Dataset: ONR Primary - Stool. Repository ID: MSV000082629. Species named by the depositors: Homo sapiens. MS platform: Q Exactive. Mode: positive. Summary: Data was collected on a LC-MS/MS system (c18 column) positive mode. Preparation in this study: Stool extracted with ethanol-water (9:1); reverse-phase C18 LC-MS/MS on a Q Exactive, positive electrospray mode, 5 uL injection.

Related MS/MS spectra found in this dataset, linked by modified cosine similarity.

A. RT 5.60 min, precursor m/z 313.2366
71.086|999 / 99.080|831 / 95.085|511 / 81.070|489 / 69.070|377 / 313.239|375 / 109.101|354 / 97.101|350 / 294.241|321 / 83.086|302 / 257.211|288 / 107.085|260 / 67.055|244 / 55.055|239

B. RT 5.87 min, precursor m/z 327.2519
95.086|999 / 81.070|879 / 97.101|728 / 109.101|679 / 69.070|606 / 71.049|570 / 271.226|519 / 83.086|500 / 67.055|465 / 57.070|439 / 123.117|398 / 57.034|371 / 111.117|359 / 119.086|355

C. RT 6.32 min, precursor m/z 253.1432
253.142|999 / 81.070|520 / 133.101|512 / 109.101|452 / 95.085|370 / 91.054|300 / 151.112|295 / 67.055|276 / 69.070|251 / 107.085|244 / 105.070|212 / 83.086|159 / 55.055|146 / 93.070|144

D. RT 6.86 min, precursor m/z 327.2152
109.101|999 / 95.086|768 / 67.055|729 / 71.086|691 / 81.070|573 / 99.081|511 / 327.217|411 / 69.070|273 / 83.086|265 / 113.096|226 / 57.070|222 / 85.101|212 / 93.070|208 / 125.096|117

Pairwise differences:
A to B: +14.015, +CH2
C to B: +74.109, +C5H14
A to D: +13.979, +O -H2

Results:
B: Fragment formulas: 109.101 C8H13+, 97.101 C7H13+, 95.086 C7H11+, 81.070 C6H9+, 71.049 C4H7O+, 69.070 C5H9+. Formula C19H34O4, ion [M+H]+. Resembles Avocadyne Acetate (C#CCCCCCCCCCCCC(O)CC(O)COC(C)=O) but not peak for peak; possibly an isomer. Alternative with the same formula: Neodihydroprotolichesterinic acid.
A: The ion is C18H33O4+.
C: The ion is C14H21O4+.
D: The ion is C18H31O5+. Another ion of the same compound would help confirm this.
